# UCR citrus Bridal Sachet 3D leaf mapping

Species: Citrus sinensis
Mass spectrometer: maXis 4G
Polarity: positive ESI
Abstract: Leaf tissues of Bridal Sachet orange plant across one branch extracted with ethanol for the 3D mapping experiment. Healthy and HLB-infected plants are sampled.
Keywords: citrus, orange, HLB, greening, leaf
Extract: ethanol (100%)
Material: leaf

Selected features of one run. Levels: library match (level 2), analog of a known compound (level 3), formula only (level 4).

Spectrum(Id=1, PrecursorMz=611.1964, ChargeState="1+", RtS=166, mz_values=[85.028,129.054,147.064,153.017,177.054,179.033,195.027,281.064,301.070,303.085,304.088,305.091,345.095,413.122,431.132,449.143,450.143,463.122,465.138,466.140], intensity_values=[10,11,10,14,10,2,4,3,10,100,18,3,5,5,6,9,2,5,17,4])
[M+H]+ of Hesperidin (C28H34O15); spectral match. COc1ccc(C2CC(=O)c3c(O)cc(OC4OC(COC5OC(C)C(O)C(O)C5O)C(O)C(O)C4O)cc3O2)cc1O The spectrum does not separate it from 7-[(2-O-alpha-L-Rhamnopyranosyl-beta-D-glucopyranosyl)oxy]-4',5-dihydroxy-3'-methoxyflavanone (COc1cc(C2CC(=O)c3c(O)cc(OC4OC(CO)C(O)C(O)C4OC4OC(C)C(O)C(O)C4O)cc3O2)ccc1O). Compound class: Phenylpropanoids and polyketides / Flavonoids.
Peak formulas, by exact mass: 85.028 = C4H5O2+; 129.054 = C6H9O3+; 147.064 = C6H11O4+; 153.017 = C7H5O4+; 177.054 = C10H9O3+; 179.033 = C9H7O4+; 195.027 = C9H7O5+; 303.085 = C16H15O6+; 345.095 = C18H17O7+; 413.122 = C22H21O8+ (loss of C6H14O7); 431.132 = C22H23O9+ (loss of C6H12O6); 449.143 = C22H25O10+ (loss of C6H10O5); 465.138 = C22H25O11+ (loss of C6H10O4)

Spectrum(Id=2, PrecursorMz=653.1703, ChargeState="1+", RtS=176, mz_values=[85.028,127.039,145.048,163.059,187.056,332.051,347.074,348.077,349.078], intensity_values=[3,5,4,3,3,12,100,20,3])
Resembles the [M+H]+ spectrum of Spinacetin 3-gentiobioside (COc1cc(-c2oc3cc(O)c(OC)c(O)c3c(=O)c2OC2OC(COC3OC(CO)C(O)C(O)C3O)C(O)C(O)C2O)ccc1O, m/z 671.1818); the precursor differs by -H2O. Ion formula C29H33O17+. Suggests water lost: an anhydro form, or an in-source dehydration ion of the same compound. The link is tentative.
Peak formulas, by exact mass: 85.028 = C4H5O2+; 127.039 = C6H7O3+; 145.048 = C6H9O4+; 163.059 = C6H11O5+; 332.051 = C16H12O8+•; 347.074 = C17H15O8+

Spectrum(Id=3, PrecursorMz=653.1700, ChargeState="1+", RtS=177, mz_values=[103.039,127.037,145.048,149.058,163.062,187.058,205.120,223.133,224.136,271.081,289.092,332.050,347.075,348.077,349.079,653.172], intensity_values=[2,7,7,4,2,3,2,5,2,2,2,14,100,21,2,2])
The ion is C29H33O17+.
Peak formulas, by exact mass: 223.133 = C13H19O3+; 332.050 = C16H12O8+•; 347.075 = C17H15O8+; 653.172 = C29H33O17+ (precursor)

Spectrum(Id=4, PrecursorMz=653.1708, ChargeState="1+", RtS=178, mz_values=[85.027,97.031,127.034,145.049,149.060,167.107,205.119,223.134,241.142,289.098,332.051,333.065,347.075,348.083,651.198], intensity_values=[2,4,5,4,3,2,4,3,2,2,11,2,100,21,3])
The ion is C29H33O17+.
Peak formulas, by exact mass: 145.049 = C6H9O4+; 332.051 = C16H12O8+•; 347.075 = C17H15O8+; 348.083 = C17H16O8+•

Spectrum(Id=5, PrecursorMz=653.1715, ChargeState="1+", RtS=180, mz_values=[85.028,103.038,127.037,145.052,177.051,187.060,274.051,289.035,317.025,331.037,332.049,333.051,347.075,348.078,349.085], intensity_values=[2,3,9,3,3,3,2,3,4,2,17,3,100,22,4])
Level 3: related to the [M+H]+ ion of Spinacetin 3-gentiobioside, COc1cc(-c2oc3cc(O)c(OC)c(O)c3c(=O)c2OC2OC(COC3OC(CO)C(O)C(O)C3O)C(O)C(O)C2O)ccc1O, with -H2O (-18.0106 Da). Ion formula C29H33O17+. The formula is firmer than the structure.
Peak formulas, by exact mass: 85.028 = C4H5O2+; 127.037 = C6H7O3+; 332.049 = C16H12O8+•; 347.075 = C17H15O8+

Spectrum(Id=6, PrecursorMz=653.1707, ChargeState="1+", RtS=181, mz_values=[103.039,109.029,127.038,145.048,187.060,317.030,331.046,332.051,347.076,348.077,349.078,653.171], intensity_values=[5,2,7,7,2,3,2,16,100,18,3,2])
The ion is C29H33O17+.
Peak formulas, by exact mass: 103.039 = C4H7O3+; 127.038 = C6H7O3+; 145.048 = C6H9O4+; 332.051 = C16H12O8+•; 347.076 = C17H15O8+; 653.171 = C29H33O17+ (precursor)

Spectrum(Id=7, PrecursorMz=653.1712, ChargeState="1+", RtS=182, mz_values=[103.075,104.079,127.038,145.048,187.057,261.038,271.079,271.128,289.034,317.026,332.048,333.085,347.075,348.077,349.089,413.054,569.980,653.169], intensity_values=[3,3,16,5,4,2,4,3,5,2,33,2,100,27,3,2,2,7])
The ion is C29H33O17+.
Peak formulas, by exact mass: 127.038 = C6H7O3+; 145.048 = C6H9O4+; 289.034 = C14H9O7+; 347.075 = C17H15O8+; 653.169 = C29H33O17+ (precursor)

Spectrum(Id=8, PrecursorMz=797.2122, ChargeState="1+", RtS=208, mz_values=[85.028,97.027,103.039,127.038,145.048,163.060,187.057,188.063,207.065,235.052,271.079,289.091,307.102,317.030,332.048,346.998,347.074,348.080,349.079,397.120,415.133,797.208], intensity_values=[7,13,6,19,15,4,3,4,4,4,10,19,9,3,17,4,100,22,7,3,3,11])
The ion is C35H41O21+.
Peak formulas, by exact mass: 85.028 = C4H5O2+; 103.039 = C4H7O3+; 127.038 = C6H7O3+; 163.060 = C6H11O5+; 271.079 = C12H15O7+; 289.091 = C12H17O8+; 307.102 = C12H19O9+; 347.074 = C17H15O8+; 797.208 = C35H41O21+ (precursor)

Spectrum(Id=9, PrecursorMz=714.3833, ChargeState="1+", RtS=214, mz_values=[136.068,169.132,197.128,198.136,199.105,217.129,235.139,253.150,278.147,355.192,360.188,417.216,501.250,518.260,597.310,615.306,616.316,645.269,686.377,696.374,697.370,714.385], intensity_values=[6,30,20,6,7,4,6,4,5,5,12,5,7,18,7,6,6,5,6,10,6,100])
Formula only (level 4): C43H50F3N3O3, [M+H]+.
Peak formulas, by exact mass: 136.068 = C4H8F2N3+; 169.132 = C9H17N2O+; 199.105 = C7H14F3N2O+; 235.139 = C11H18F3N2+; 417.216 = C26H29N2O3+; 615.306 = C39H42F3O3+ (loss of C4H9N3); 696.374 = C43H49F3N3O2+ (loss of H2O); 714.385 = C43H51F3N3O3+ (precursor)

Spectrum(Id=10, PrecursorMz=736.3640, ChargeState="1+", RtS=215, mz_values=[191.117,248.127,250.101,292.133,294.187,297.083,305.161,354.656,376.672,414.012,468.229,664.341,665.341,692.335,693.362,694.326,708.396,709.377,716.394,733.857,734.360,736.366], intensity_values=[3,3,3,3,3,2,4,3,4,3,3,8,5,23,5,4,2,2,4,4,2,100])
Ion C35H51N7NaO9+, likely [M+Na]+ of C35H51N7O9; structure open. Likely class: Carboxylic acids and derivatives. Another ion of the same compound would help confirm this.
Peak formulas, by exact mass: 191.117 = C11H15N2O+; 248.127 = C14H18NO3+; 294.187 = C9H24N7O4+; 694.326 = C33H47N6NaO9+•

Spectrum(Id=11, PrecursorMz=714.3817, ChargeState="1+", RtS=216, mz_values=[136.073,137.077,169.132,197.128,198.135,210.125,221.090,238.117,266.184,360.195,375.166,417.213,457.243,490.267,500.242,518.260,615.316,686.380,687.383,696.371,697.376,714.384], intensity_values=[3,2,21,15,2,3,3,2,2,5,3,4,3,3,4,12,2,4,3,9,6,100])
Ion C35H52N7O9+, likely [M+H]+ of C35H51N7O9; structure open. Likely class: Carboxylic acids and derivatives.
Ranked candidates for C35H51N7O9 [M+H]+: CC(C)C1NC(=O)C2CCCN2C(=O)C(C(C)C)NC(=O)C2CCCN2C(=O)C(C(C)O)NC(=O)CNC(=O)C(Cc2ccc(O)cc2)NC1=O (in silico): 21%; none of these: 79%
Peak formulas, by exact mass: 197.128 = C10H17N2O2+; 198.135 = C8H16N5O+; 210.125 = C12H18O3+•; 238.117 = C11H16N3O3+; 500.242 = C20H34N7O8+; 696.371 = C35H50N7O8+ (loss of H2O); 697.376 = C35H51N7O8+•; 714.384 = C35H52N7O9+ (precursor)

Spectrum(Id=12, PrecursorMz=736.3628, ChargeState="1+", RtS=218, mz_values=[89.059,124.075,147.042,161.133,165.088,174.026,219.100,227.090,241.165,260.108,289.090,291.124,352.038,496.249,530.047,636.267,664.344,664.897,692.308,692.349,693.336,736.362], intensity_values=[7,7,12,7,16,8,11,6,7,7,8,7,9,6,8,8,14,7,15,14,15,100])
Ion C35H51N7NaO9+, likely [M+Na]+ of C35H51N7O9; structure open. Likely class: Carboxylic acids and derivatives. Another ion of the same compound would help confirm this.
Peak formulas, by exact mass: 124.075 = C7H10NO+; 174.026 = C6H5N3NaO2+; 219.100 = C13H15O3+; 692.308 = C33H45N6NaO9+•; 692.349 = C34H49N6NaO8+•; 693.336 = C34H48N5NaO9+•; 736.362 = C35H51N7NaO9+ (precursor)
